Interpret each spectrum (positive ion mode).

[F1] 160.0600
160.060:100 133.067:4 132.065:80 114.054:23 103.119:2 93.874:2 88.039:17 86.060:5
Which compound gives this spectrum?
Fragments: 132.065 C5H10NO3+, 114.054 C5H8NO2+. Ion formula C6H10NO4+; adduct and structure open. Confidence 0.96. Eluted at 0.4 min.

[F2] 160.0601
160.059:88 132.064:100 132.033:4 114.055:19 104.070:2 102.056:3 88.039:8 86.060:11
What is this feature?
Fragment formulas: 132.064 C5H10NO3+, 114.055 C5H8NO2+, 88.039 C3H6NO2+, 86.060 C4H8NO+. Ion formula C6H10NO4+; adduct and structure open. May be an in-source fragment. Confidence 0.96. Eluted at 0.4 min.

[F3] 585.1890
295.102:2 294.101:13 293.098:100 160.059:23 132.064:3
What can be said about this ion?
Main product ions: 293.098 C10H17N2O8+, 160.059 C6H10NO4+. Ion formula C20H33N4O16+; adduct and structure open. Likely class: Carboxylic acids and derivatives. Confidence 0.98. Eluted at 0.4 min.

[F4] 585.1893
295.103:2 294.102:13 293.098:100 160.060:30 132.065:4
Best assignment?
Fragment formulas: 293.098 C10H17N2O8+, 160.060 C6H10NO4+. Ion formula C20H33N4O16+; adduct and structure open. Likely class: Carboxylic acids and derivatives. Confidence 0.98. Eluted at 0.4 min.

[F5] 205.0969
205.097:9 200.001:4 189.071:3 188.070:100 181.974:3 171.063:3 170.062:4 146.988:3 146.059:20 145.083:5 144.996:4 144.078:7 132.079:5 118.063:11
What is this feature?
The precursor loses H3N (ammonia) to 188.070. Neutral formula C11H12N2O2 ([M+H]+); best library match Tryptophan, SMILES C(=O)(O)C(N)Cc1c[nH]c2ccccc12. Ambiguous: O=C(O)CNCc1c[nH]c2ccccc12 fits too. Belongs to Organoheterocyclic compounds / Indoles and derivatives. Eluted at 1.2 min.

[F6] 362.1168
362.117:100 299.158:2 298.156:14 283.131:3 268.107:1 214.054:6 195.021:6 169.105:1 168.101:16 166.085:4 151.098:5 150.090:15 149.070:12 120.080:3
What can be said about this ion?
Assigned ions: 168.101 C9H14NO2+, 150.090 C9H12NO+, 149.070 C8H9N2O+, 120.080 C8H10N+. C17H19N3O4S, seen as [M+H]+; assigned to Omeprazole sulfone, COc1ccc2nc(S(=O)(=O)Cc3ncc(C)c(OC)c3C)[nH]c2c1. Likely class: Benzimidazoles. Confidence 0.95. Eluted at 3.0 min.
Candidates for C17H19N3O4S [M+H]+, with the chance of each: Omeprazole sulfone, COc1ccc2nc(S(=O)(=O)Cc3ncc(C)c(OC)c3C)[nH]c2c1: 0.95 | not listed: 0.05

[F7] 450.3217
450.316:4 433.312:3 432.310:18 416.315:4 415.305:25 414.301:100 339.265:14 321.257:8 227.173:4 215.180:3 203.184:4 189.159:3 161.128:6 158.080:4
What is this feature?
Assigned ions: 432.310 C26H42NO4+, 414.301 C26H40NO3+. [M+H]+ of C26H43NO5: Glycoursodeoxycholic acid, CC(CCC(=O)NCC(=O)O)C1CCC2C3C(O)CC4CC(O)CCC4(C)C3CCC12C, or an isomer much like it. Likely class: Steroids and steroid derivatives. Confidence 0.96. Eluted at 3.7 min.

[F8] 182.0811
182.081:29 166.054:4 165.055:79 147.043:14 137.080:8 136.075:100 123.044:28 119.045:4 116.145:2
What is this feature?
Losses: H3N (ammonia) to 165.055, CH2O2 (formic acid (or H2O + CO)) to 136.075. Marker ions: 136.075 tyrosine immonium. [M+H]+ of Tyrosine (C9H11NO3); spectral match. NC(Cc1ccc(O)cc1)C(=O)O. (Organic acids and derivatives > Carboxylic acids and derivatives). Eluted at 0.4 min.

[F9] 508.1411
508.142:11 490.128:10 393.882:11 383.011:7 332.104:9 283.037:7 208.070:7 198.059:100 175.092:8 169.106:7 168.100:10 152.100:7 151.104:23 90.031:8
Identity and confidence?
Level 4: C19H20F2N9O4P | [M+H]+. Eluted at 2.1 min.

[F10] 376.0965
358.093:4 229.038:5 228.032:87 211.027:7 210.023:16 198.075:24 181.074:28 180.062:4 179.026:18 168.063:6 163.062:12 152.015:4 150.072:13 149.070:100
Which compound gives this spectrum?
Fragments: 228.032 C9H10NO4S+, 198.075 C9H12NO4+, 180.062 C4H10N3O5+, 179.026 C8H7N2OS+, 149.070 C8H9N2O+. [M+H]+ of C17H17N3O5S; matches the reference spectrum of COc1ccc2[nH]c(S(=O)Cc3ncc(C(=O)O)c(OC)c3C)nc2c1. Eluted at 2.6 min.

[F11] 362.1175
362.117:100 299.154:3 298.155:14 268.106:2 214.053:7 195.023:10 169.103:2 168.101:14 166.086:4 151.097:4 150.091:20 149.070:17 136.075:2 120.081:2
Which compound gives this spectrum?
Assigned ions: 298.155 C17H20N3O2+, 168.101 C9H14NO2+, 150.091 C9H12NO+, 149.070 C8H9N2O+. Level 3: C17H19N3O4S | [M+H]+ | Omeprazole sulfone or isomer | COc1ccc2[nH]c(S(=O)(=O)Cc3ncc(C)c(OC)c3C)nc2c1. Class: Organoheterocyclic compounds / Benzimidazoles. Eluted at 3.0 min.

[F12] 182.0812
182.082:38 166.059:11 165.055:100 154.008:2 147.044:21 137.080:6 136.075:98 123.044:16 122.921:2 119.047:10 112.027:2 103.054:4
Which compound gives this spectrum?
The precursor loses H3N (ammonia) to 165.055, CH2O2 (formic acid (or H2O + CO)) to 136.075. Marker ions: 136.075 tyrosine immonium. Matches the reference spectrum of Tyrosine. Formula C9H11NO3, ion [M+H]+, structure NC(Cc1ccc(O)cc1)C(=O)O. Belongs to Organic acids and derivatives / Carboxylic acids and derivatives. Eluted at 0.4 min.

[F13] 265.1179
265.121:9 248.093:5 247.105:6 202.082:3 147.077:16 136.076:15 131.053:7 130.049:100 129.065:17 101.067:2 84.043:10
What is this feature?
Neutral losses: C5H7NO3 (pyroglutamic acid) to 136.076. [M+H]+ of Phenylacetylglutamine (C13H16N2O4); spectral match. NC(=O)CCC(NC(=O)Cc1ccccc1)C(=O)O Isomers are not excluded. Class: Organic acids and derivatives > Carboxylic acids and derivatives. Eluted at 2.2 min.

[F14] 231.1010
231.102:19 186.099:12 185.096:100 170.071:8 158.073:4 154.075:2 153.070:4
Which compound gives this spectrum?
Fragments: 185.096 C13H13O+, 153.070 C12H9+. Likely formula C14H14O3 ([M+H]+, ion C14H15O3+). Likely class: Naphthalenes. Confidence 0.97. Eluted at 3.6 min.

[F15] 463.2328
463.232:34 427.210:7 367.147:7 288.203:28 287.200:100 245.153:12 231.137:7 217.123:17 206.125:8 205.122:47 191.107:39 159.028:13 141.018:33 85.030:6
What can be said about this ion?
Peaks explained: 287.200 C19H27O2+, 205.122 C13H17O2+, 191.107 C12H15O2+, 141.018 C6H5O4+. Ion formula C25H35O8+; adduct and structure open. Confidence 0.98. Eluted at 3.8 min.

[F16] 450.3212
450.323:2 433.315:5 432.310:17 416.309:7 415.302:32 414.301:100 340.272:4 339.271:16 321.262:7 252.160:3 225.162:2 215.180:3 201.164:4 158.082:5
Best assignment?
Losses: H2O (water) to 432.310, H4O2 (two waters) to 414.301. Neutral formula C26H43NO5 ([M+H]+); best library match Glycoursodeoxycholic acid, SMILES CC(CCC(=O)NCC(=O)O)C1CCC2C3C(O)CC4CC(O)CCC4(C)C3CCC12C. The isomer Glycohyodeoxycholic acid (CC(CCC(=O)NCC(=O)O)C1CCC2C3CC(O)C4CC(O)CCC4(C)C3CCC12C) fits about as well. Belongs to Lipids and lipid-like molecules / Steroids and steroid derivatives. Eluted at 3.8 min.

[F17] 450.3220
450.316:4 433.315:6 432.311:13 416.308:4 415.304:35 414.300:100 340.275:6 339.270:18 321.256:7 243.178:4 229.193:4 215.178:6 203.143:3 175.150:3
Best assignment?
Fragments: 432.311 C26H42NO4+, 414.300 C26H40NO3+, 321.256 C24H33+. [M+H]+ of C26H43NO5: Glycoursodeoxycholic acid, CC(CCC(=O)NCC(=O)O)C1CCC2C3C(O)CC4CC(O)CCC4(C)C3CCC12C, or an isomer much like it. Likely class: Steroids and steroid derivatives. Confidence 0.96. Eluted at 3.8 min.

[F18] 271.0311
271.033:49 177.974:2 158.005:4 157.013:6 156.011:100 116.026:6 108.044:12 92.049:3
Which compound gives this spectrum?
[M+H]+, C9H10N4O2S2, Cc1nnc(NS(=O)(=O)c2ccc(N)cc2)s1, sulfamethizole [level 2]. Class: Benzenoids > Benzene and substituted derivatives. Eluted at 2.5 min.

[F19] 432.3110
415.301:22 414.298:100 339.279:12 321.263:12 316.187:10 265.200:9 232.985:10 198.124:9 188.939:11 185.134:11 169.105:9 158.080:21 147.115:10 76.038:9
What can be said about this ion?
Fragments: 414.298 C26H40NO3+, 158.080 C7H12NO3+, 76.038 C2H6NO2+. Ion formula C26H42NO4+; adduct and structure open. Confidence 0.99. Eluted at 3.8 min.

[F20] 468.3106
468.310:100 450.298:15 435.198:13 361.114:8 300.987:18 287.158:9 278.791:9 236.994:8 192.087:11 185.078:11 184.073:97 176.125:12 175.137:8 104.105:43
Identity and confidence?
Peaks explained: 450.298 C22H45NO6P+, 184.073 C5H15NO4P+. Level 3: LPC 14:0 | C22H46NO7P | [M+H]+. Eluted at 4.0 min.

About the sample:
Organism or sample type: Homo sapiens
Mass spectrometer: maXis
Study: DrugMetabolism
